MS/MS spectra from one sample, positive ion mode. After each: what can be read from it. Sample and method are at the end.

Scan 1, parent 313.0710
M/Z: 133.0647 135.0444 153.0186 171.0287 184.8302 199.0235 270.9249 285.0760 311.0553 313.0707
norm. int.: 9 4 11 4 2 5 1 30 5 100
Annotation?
Ion C17H13O6+, likely [M+H]+ of C17H12O6; structure open. Likely class: Flavonoids. Elutes at 7.6 min.
Peaks:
- 313.0707: C17H13O6+ precursor
- 285.0760: C16H13O5+
- 199.0235: C8H7O6+
- 171.0287: C7H7O5+
- 153.0186: C7H5O4+
- 135.0444: C8H7O2+
- 133.0647: C9H9O+

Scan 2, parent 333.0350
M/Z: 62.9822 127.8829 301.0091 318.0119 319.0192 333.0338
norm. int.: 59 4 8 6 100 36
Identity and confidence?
Unknown. Elutes at 7.1 min.

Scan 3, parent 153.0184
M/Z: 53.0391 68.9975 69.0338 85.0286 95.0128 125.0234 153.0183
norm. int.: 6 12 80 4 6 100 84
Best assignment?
Ion formula C7H5O4+; adduct and structure open. Elutes at 7.6 min.
Peaks:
- 153.0183: C7H5O4+ precursor
- 125.0234: C6H5O3+
- 95.0128: C5H3O2+
- 69.0338: C4H5O+
- 68.9975: C3HO2+
- 53.0391: C4H5+

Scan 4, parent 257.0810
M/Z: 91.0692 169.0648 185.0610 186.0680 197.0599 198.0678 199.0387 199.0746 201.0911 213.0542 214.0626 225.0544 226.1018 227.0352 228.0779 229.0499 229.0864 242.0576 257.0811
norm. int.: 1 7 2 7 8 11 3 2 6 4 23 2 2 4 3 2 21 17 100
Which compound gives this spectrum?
Ion formula C15H13O4+; adduct and structure open. Elutes at 7.7 min.
Peaks:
- 257.0811: C15H13O4+ precursor
- 242.0576: C14H10O4+•
- 229.0864: C14H13O3+
- 229.0499: C13H9O4+
- 228.0779: C14H12O3+•
- 225.0544: C14H9O3+
- 214.0626: C13H10O3+•
- 213.0542: C13H9O3+
- 201.0911: C13H13O2+
- 199.0746: C13H11O2+
- 199.0387: C12H7O3+
- 198.0678: C13H10O2+•
- 197.0599: C13H9O2+
- 186.0680: C12H10O2+•
- 169.0648: C12H9O+

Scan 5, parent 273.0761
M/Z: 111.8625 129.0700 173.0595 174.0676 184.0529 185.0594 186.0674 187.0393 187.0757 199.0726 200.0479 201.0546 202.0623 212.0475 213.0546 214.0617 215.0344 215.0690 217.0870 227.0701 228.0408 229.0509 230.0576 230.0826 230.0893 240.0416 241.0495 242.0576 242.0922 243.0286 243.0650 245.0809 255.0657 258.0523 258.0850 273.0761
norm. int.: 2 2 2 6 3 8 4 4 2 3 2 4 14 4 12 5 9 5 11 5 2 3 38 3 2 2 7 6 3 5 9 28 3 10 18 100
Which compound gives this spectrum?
Ion formula C15H13O5+; adduct and structure open. Elutes at 7.7 min.
Peaks:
- 273.0761: C15H13O5+ precursor
- 258.0523: C14H10O5+•
- 255.0657: C15H11O4+
- 245.0809: C14H13O4+
- 243.0650: C14H11O4+
- 243.0286: C13H7O5+
- 242.0576: C14H10O4+•
- 241.0495: C14H9O4+
- 230.0576: C13H10O4+•
- 227.0701: C14H11O3+
- 215.0344: C12H7O4+
- 214.0617: C13H10O3+•
- 213.0546: C13H9O3+
- 212.0475: C13H8O3+•
- 202.0623: C12H10O3+•
- 201.0546: C12H9O3+
- 187.0757: C12H11O2+
- 187.0393: C11H7O3+
- 186.0674: C12H10O2+•
- 185.0594: C12H9O2+
- 174.0676: C11H10O2+•
- 173.0595: C11H9O2+
- 129.0700: C10H9+

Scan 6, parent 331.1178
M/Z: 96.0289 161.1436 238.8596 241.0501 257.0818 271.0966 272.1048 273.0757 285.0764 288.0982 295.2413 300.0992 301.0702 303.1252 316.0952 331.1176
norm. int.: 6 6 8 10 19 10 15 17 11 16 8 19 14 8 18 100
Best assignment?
Ion formula C18H19O6+; adduct and structure open. Elutes at 7.8 min.
Peaks:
- 331.1176: C18H19O6+ precursor
- 316.0952: C17H16O6+•
- 301.0702: C16H13O6+
- 300.0992: C17H16O5+•
- 288.0982: C16H16O5+•
- 285.0764: C16H13O5+
- 273.0757: C15H13O5+
- 272.1048: C16H16O4+•
- 271.0966: C16H15O4+
- 241.0501: C14H9O4+

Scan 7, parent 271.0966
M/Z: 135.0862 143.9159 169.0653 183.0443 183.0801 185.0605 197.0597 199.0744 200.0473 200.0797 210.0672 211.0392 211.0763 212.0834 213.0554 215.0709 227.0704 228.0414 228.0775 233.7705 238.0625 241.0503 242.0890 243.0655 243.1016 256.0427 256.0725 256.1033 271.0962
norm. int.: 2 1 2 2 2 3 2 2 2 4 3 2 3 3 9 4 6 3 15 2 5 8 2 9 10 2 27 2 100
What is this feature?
Ion formula C16H15O4+; adduct and structure open. Elutes at 7.7 min.
Peaks:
- 271.0962: C16H15O4+ precursor
- 256.0725: C15H12O4+•
- 243.1016: C15H15O3+
- 243.0655: C14H11O4+
- 241.0503: C14H9O4+
- 238.0625: C15H10O3+•
- 228.0775: C14H12O3+•
- 228.0414: C13H8O4+•
- 227.0704: C14H11O3+
- 215.0709: C13H11O3+
- 213.0554: C13H9O3+
- 212.0834: C14H12O2+•
- 211.0392: C13H7O3+
- 210.0672: C14H10O2+•
- 199.0744: C13H11O2+
- 197.0597: C13H9O2+
- 185.0605: C12H9O2+
- 183.0801: C13H11O+
- 183.0443: C12H7O2+
- 169.0653: C12H9O+

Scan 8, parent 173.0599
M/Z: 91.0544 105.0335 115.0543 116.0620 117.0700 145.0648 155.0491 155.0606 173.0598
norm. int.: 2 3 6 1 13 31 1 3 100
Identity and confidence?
Ion formula C11H9O2+; adduct and structure open. Elutes at 7.2 min.
Peaks:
- 173.0598: C11H9O2+ precursor
- 155.0491: C11H7O+
- 145.0648: C10H9O+
- 117.0700: C9H9+
- 115.0543: C9H7+
- 105.0335: C7H5O+
- 91.0544: C7H7+

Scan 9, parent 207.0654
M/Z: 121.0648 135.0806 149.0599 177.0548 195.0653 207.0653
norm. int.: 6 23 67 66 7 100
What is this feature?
Ion formula C11H11O4+; adduct and structure open. Elutes at 7.8 min.
Peaks:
- 207.0653: C11H11O4+ precursor
- 177.0548: C10H9O3+
- 149.0599: C9H9O2+
- 135.0806: C9H11O+
- 121.0648: C8H9O+

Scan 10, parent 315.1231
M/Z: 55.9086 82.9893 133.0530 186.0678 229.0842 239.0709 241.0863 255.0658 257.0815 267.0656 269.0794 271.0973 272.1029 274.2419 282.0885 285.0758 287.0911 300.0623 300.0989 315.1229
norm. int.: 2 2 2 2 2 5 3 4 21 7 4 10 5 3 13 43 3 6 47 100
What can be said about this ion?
Ion C18H19O5+, likely [M+H]+ of C18H18O5; structure open. Elutes at 7.7 min.
Peaks:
- 315.1229: C18H19O5+ precursor
- 300.0989: C17H16O5+•
- 287.0911: C16H15O5+
- 285.0758: C16H13O5+
- 282.0885: C17H14O4+•
- 271.0973: C16H15O4+
- 267.0656: C16H11O4+
- 257.0815: C15H13O4+
- 255.0658: C15H11O4+
- 241.0863: C15H13O3+
- 239.0709: C15H11O3+

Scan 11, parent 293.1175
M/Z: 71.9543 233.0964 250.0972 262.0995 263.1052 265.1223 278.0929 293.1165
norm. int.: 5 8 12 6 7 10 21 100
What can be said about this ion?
Ion formula C19H17O3+; adduct and structure open. Elutes at 7.8 min.
Chance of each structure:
- CC1=CCC(C)c2c1ccc1c2C(=O)C(=O)c2c(C)coc2-1 as [M+H]+ 0.18
- Hydroxytanshinone, Cc1coc2c1C(=O)C(=O)c1c-2ccc2c1C(O)CCC2(C)C as [M+H-H2O]+ 0.12
- Cc1coc2c1C(=O)C(=O)c1c-2ccc2c1CCCC21CC1 as [M+H]+ 0.08
- 3alpha-Hydroxytanshinone IIA, Cc1coc2c1C(=O)C(=O)c1c-2ccc2c1CCC(O)C2(C)C as [M+H-H2O]+ 0.08
- other 0.54
Peaks:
- 293.1165: C19H17O3+ precursor
- 278.0929: C18H14O3+•
- 265.1223: C18H17O2+
- 262.0995: C18H14O2+•
- 233.0964: C17H13O+

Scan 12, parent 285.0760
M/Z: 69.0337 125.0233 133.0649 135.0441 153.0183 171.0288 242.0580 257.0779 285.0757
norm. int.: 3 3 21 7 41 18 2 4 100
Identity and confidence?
Ion formula C16H13O5+; adduct and structure open. Likely class: Flavonoids. Elutes at 7.6 min.
Peaks:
- 285.0757: C16H13O5+ precursor
- 171.0288: C7H7O5+
- 153.0183: C7H5O4+
- 135.0441: C8H7O2+
- 133.0649: C9H9O+
- 125.0233: C6H5O3+
- 69.0337: C4H5O+

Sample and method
Acquired on: Q Exactive
Study design: Benchmarking dataset of NIH natural product library plates pooled and run on a Q Exactive. Runs vary in in-source fragmentation energy and MS2 collision energy. No biological groups are compared.
Preparation in this study: Pooled natural product library plates 8, 10, 18, 20 and 28 analysed by LC-MS/MS on a Q Exactive with varying in-source fragmentation energies and ddMS2 collision energies.
Material: NIH natural products library pooled plates 8, 10, 18, 20, 28
Run type: standard
Method: ddMS2 collision energy 60 eV with in-source fragmentation
Project: IIN - Benchmarking dataset - NIH Natural Products - Dilutions and in-source fragmentation experiments
